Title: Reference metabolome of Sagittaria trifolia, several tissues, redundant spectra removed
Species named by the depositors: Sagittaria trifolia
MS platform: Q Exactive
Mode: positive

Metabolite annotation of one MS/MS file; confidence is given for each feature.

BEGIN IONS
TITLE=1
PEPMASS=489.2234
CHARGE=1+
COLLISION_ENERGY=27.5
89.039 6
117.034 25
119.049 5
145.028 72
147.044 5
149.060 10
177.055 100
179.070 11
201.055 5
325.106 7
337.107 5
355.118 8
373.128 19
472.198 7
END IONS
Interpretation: Best ion formula, uncertain: C25H33N2O8+. Confidence 0.78.
Fragment ions: 89.039 = C7H5+; 117.034 = C8H5O+; 119.049 = C8H7O+; 145.028 = C9H5O2+; 147.044 = C9H7O2+; 149.060 = C9H9O2+; 177.055 = C10H9O3+; 179.070 = C10H11O3+; 201.055 = C12H9O3+; 355.118 = C20H19O6+; 373.128 = C20H21O7+; 472.198 = C25H30NO8+ (NH3 lost)

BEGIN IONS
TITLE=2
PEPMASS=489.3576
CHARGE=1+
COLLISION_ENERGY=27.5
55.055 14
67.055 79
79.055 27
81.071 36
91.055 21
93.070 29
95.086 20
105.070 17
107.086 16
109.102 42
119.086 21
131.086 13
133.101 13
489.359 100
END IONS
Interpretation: Ion formula C30H49O5+; adduct and structure open. Confidence 1.00.
Fragment ions: 55.055 = C4H7+; 67.055 = C5H7+; 79.055 = C6H7+; 81.071 = C6H9+; 91.055 = C7H7+; 93.070 = C7H9+; 95.086 = C7H11+; 105.070 = C8H9+; 107.086 = C8H11+; 109.102 = C8H13+; 119.086 = C9H11+; 131.086 = C10H11+; 133.101 = C10H13+; 489.359 = precursor

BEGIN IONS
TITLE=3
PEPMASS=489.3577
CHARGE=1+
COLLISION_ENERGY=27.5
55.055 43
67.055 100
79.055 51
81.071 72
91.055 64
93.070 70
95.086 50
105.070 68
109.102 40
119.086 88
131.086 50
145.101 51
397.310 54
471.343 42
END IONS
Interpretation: Ion formula C30H49O5+; adduct and structure open. Confidence 1.00.
Fragment ions: 55.055 = C4H7+; 67.055 = C5H7+; 79.055 = C6H7+; 81.071 = C6H9+; 91.055 = C7H7+; 93.070 = C7H9+; 95.086 = C7H11+; 105.070 = C8H9+; 109.102 = C8H13+; 119.086 = C9H11+; 131.086 = C10H11+; 145.101 = C11H13+; 397.310 = C27H41O2+ (C3H8O3 lost)

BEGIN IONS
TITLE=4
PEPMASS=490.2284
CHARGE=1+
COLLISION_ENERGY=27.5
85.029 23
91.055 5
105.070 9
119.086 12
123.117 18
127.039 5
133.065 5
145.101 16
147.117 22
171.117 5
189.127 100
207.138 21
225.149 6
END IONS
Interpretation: C22H36NO11+; most likely C22H32O11 as [M+NH4]+. No structure assigned. Confidence 0.94.
Fragment ions: 85.029 = C4H5O2+; 91.055 = C7H7+; 105.070 = C8H9+; 119.086 = C9H11+; 123.117 = C9H15+; 127.039 = C6H7O3+; 133.065 = C9H9O+; 145.101 = C11H13+; 147.117 = C11H15+; 171.117 = C13H15+; 189.127 = C13H17O+; 207.138 = C13H19O2+; 225.149 = C13H21O3+

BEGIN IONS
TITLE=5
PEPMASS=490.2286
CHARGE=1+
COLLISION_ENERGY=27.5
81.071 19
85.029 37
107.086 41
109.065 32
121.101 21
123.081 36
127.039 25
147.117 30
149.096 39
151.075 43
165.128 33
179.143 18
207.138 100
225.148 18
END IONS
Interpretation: C22H36NO11+; most likely C22H32O11 as [M+NH4]+. No structure assigned. Confidence 0.98.
Fragment ions: 81.071 = C6H9+; 85.029 = C4H5O2+; 107.086 = C8H11+; 109.065 = C7H9O+; 121.101 = C9H13+; 123.081 = C8H11O+; 127.039 = C6H7O3+; 147.117 = C11H15+; 149.096 = C10H13O+; 151.075 = C9H11O2+; 165.128 = C11H17O+; 179.143 = C12H19O+; 207.138 = C13H19O2+; 225.148 = C13H21O3+

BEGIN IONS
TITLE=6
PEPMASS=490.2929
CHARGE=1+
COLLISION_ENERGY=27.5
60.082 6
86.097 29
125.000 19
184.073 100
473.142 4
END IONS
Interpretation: Level 3: LPC 16:3 | C24H44NO7P | [M+H]+.
Fragment ions: 60.082 = C3H10N+; 86.097 = C5H12N+; 125.000 = C2H6O4P+; 184.073 = C5H15NO4P+

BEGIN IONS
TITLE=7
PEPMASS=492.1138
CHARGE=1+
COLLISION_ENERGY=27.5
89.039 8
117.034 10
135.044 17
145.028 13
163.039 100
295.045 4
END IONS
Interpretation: C22H22NO12+; most likely C22H18O12 as [M+NH4]+. No structure assigned. Confidence 0.94.
Fragment ions: 89.039 = C7H5+; 117.034 = C8H5O+; 135.044 = C8H7O2+; 145.028 = C9H5O2+; 163.039 = C9H7O3+; 295.045 = C13H11O8+
Structure candidates for C22H18O12 [M+NH4]+, most likely first: Chicoric acid, O=C(C=Cc1ccc(O)c(O)c1)OC(C(=O)O)C(OC(=O)C=Cc1ccc(O)c(O)c1)C(=O)O (26%); other (74%)

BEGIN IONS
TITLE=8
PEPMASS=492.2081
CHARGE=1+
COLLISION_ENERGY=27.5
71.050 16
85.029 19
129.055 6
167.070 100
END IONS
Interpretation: C21H34NO12+; most likely C21H30O12 as [M+NH4]+. No structure assigned. Class: Organooxygen compounds. Confidence 1.00.
Fragment ions: 71.050 = C4H7O+; 85.029 = C4H5O2+; 129.055 = C6H9O3+; 167.070 = C9H11O3+
Structure candidates for C21H30O12 [M+NH4]+, most likely first: COc1cc(C(C)=O)ccc1OC1OC(COC2OC(C)C(O)C(O)C2O)C(O)C(O)C1O (25%); other (75%)
